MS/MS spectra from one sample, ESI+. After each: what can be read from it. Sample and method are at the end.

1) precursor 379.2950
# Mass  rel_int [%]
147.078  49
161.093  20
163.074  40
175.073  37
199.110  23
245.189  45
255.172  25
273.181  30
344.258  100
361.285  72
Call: Best ion formula, uncertain: C22H39N2O3+. Retention time: 287 s.
Fragment ions: 147.078 C10H11O+; 161.093 C11H13O+; 163.074 C10H11O2+; 175.073 C11H11O2+; 199.110 C14H15O+; 245.189 C17H25O+; 344.258 C22H34NO2+; 361.285 C22H37N2O2+

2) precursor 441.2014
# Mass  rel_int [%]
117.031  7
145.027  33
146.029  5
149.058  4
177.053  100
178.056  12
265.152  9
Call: Formula C24H28N2O6, ion [M+H]+. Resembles Diferuloyl putrescine (C(=O)(C=Cc1ccc(O)c(OC)c1)NCCCCNC(=O)C=Cc1ccc(O)c(OC)c1) but not peak for peak; possibly an isomer. Retention time: 245 s.
Fragment ions: 117.031 C8H5O+; 145.027 C9H5O2+; 149.058 C9H9O2+; 177.053 C10H9O3+; 265.152 C14H21N2O3+

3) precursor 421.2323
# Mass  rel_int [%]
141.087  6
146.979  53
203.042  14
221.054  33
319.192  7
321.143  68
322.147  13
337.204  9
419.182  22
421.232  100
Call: Likely formula C18H39O7P ([M+Na]+, ion C18H39NaO7P+). Class: Organic phosphoric acids and derivatives. Retention time: 399 s.
Fragment ions: 141.087 C6H14NaO2+; 146.979 C2H5NaO4P+; 203.042 C6H13NaO4P+; 321.143 C12H27NaO6P+; 421.232 C18H39NaO7P+ (precursor)
Chance of each structure for C18H39O7P [M+Na]+: Tri(butoxyethyl)phosphate, CCCCOCCOP(=O)(OCCOCCCC)OCCOCCCC: 17%; other: 83%

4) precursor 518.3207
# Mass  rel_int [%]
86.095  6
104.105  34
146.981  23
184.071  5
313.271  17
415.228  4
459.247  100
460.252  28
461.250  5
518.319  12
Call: C24H50NO7P, [M+Na]+: LPC 16:0 or an isomer (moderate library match). Branching and the place of the chain on the backbone are not determined. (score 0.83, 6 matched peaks). Retention time: 391 s.
Fragment ions: 86.095 C5H12N+; 104.105 C5H14NO+; 146.981 C2H5NaO4P+; 313.271 C19H37O3+; 459.247 C21H41NaO7P+; 518.319 C24H50NNaO7P+ (precursor)

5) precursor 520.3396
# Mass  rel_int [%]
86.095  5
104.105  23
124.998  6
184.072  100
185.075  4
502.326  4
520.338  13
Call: Level 3: LPC 18:2 | C26H50NO7P | [M+H]+. Retention time: 378 s.
Fragment ions: 86.095 C5H12N+; 104.105 C5H14NO+; 124.998 C2H6O4P+; 184.072 C5H15NO4P+; 520.338 C26H51NO7P+ (precursor)

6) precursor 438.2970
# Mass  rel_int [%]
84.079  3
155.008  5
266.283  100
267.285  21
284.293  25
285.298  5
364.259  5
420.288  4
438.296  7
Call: LPE O-16:1, C21H44NO6P, [M+H]+ (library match). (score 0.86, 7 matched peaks). Retention time: 394 s.
Fragment ions: 84.079 C5H10N+; 155.008 C3H8O5P+; 266.283 C18H36N+; 284.293 C18H38NO+; 364.259 C18H39NO4P+; 438.296 C21H45NO6P+ (precursor)

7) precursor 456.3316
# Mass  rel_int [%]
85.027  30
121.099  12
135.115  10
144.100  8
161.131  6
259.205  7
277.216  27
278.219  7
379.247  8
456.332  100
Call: Fragments are those of a acylcarnitine. Mass fits CAR 18:2;O2, C25H45NO6, as [M+H]+. Retention time: 321 s.
Fragment ions: 85.027 C4H5O2+; 121.099 C9H13+; 135.115 C10H15+; 144.100 C7H14NO2+; 161.131 C12H17+; 277.216 C18H29O2+; 379.247 C22H35O5+; 456.332 C25H46NO6+ (precursor)

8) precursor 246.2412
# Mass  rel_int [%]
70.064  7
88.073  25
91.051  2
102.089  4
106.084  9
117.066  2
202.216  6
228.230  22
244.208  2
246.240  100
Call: Composition C14H32NO2+; not identified further. Retention time: 269 s.
Fragment ions: 202.216 C12H28NO+; 228.230 C14H30NO+; 246.240 C14H32NO2+ (precursor)

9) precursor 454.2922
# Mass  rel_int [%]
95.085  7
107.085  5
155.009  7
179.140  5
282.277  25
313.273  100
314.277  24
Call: Level 3: LPE 16:0 | C21H44NO7P | [M+H]+. Retention time: 383 s.
Fragment ions: 95.085 C7H11+; 107.085 C8H11+; 155.009 C3H8O5P+; 179.140 C12H19O+; 282.277 C18H36NO+; 313.273 C19H37O3+

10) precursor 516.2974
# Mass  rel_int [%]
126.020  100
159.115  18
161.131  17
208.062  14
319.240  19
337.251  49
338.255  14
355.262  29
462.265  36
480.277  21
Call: Neutral formula C26H45NO7S ([M+H]+); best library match taurohyocholic acid, SMILES CC(CCC(=O)NCCS(=O)(=O)O)C1CCC2C3C(O)C(O)C4CC(O)CCC4(C)C3CCC12C. Retention time: 244 s.
Fragment ions: 126.020 C2H8NO3S+; 159.115 C12H15+; 161.131 C12H17+; 208.062 C7H14NO4S+ (*C(C)CCC(=O)NCCS(=O)(=O)O); 462.265 C26H40NO4S+; 480.277 C26H42NO5S+

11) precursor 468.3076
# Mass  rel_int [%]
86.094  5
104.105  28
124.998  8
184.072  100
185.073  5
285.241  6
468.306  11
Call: LPC 14:0, C22H46NO7P, [M+H]+; lysophosphatidylcholine by its class-specific fragments. Branching and the place of the chain on the backbone are not determined. Retention time: 354 s.
Fragment ions: 86.094 C5H12N+; 104.105 C5H14NO+; 124.998 C2H6O4P+; 184.072 C5H15NO4P+; 285.241 C17H33O3+; 468.306 C22H47NO7P+ (precursor)

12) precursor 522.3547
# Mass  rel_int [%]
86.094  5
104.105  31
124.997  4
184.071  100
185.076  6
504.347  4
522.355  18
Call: Lipid: LPC 18:1 (C26H52NO7P, [M+H]+). Retention time: 401 s.
Fragment ions: 86.094 C5H12N+; 104.105 C5H14NO+; 124.997 C2H6O4P+; 184.071 C5H15NO4P+; 522.355 C26H53NO7P+ (precursor)

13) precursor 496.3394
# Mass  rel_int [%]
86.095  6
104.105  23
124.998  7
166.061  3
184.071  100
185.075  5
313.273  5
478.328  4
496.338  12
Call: lysophosphatidylcholine; LPC 16:0; C24H50NO7P; [M+H]+. Retention time: 391 s.
Fragment ions: 86.095 C5H12N+; 104.105 C5H14NO+; 124.998 C2H6O4P+; 184.071 C5H15NO4P+; 313.273 C19H37O3+; 478.328 C24H49NO6P+; 496.338 C24H51NO7P+ (precursor)

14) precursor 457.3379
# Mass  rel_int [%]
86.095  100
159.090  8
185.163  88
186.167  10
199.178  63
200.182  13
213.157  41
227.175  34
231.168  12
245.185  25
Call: Likely formula C23H44N4O5 ([M+H]+, ion C23H45N4O5+). Retention time: 225 s.
Fragment ions: 86.095 C5H12N+; 159.090 C10H11N2+; 185.163 C10H21N2O+; 199.178 C11H23N2O+; 213.157 C11H21N2O2+; 231.168 C11H23N2O3+; 245.185 C12H25N2O3+

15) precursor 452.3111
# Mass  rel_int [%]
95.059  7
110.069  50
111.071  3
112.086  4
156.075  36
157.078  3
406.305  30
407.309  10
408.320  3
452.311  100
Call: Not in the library, but it fragments like FA 18:2 amide of histidine offset by +34.0055 = +H2O2. Ion C24H42N3O5+, neutral C24H41N3O5. Probably two hydroxyls across a double bond; the site is not known. Treat the relationship as a lead only. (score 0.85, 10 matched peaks). Retention time: 256 s.
Fragment ions: 95.059 C5H7N2+; 110.069 C5H8N3+; 112.086 C5H10N3+; 156.075 C6H10N3O2+; 406.305 C23H40N3O3+

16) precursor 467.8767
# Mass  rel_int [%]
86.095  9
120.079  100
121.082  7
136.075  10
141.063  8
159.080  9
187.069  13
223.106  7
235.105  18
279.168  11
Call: Unassigned. Retention time: 198 s.

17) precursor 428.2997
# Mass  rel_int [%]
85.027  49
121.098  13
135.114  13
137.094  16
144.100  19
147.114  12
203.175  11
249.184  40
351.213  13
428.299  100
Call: Lipid: CAR 16:2;O2 (C23H41NO6, [M+H]+). Retention time: 293 s.
Fragment ions: 85.027 C4H5O2+; 121.098 C9H13+; 135.114 C10H15+; 137.094 C9H13O+; 144.100 C7H14NO2+; 147.114 C11H15+; 249.184 C16H25O2+; 351.213 C20H31O5+; 428.299 C23H42NO6+ (precursor)

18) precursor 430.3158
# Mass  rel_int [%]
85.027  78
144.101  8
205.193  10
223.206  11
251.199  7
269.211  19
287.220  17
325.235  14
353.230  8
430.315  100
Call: Lipid: CAR 16:1;O2 (C23H43NO6, [M+H]+). Retention time: 308 s.
Fragment ions: 85.027 C4H5O2+; 144.101 C7H14NO2+; 205.193 C15H25+; 223.206 C15H27O+; 251.199 C16H27O2+; 269.211 C16H29O3+; 287.220 C16H31O4+; 325.235 C19H33O4+; 353.230 C20H33O5+; 430.315 C23H44NO6+ (precursor)

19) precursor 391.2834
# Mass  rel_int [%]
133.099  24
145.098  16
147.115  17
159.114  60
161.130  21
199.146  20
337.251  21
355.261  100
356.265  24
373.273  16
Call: Best ion formula, uncertain: C24H39O4+. Retention time: 295 s.
Fragment ions: 133.099 C10H13+; 145.098 C11H13+; 147.115 C11H15+; 159.114 C12H15+; 161.130 C12H17+; 199.146 C15H19+; 337.251 C24H33O+; 355.261 C24H35O2+; 373.273 C24H37O3+

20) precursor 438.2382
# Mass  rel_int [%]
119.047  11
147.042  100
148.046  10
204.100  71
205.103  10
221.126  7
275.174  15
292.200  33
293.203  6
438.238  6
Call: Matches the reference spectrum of Dicoumaroyl Spermidine. Formula C25H31N3O4, ion [M+H]+, structure O=C(C=Cc1ccc(O)cc1)NCCCCNCCCNC(=O)C=Cc1ccc(O)cc1. Retention time: 199 s.
Fragment ions: 119.047 C8H7O+ (*C=Cc1ccc(O)cc1); 147.042 C9H7O2+ coumaroyl acylium; 204.100 C12H14NO2+ (*CCCNC(=O)C=Cc1ccc(O)cc1); 221.126 C12H17N2O2+ (*NCCCNC(=O)C=Cc1ccc(O)cc1); 275.174 C16H23N2O2+; 292.200 C16H26N3O2+; 438.238 C25H32N3O4+ (precursor)

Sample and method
Organism: Mus musculus
Acquired on: maXis
Method: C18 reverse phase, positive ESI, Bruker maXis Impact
Treatment: Salmonella infection
Time: day 15
Extract: 50% methanol
Sex: male
Material: feces
Health: unhealthy (Salmonella infected)
Title: SEED - Mouse Fecal Samples
Keywords: mouse, fecal, CMI, SEED
Accession: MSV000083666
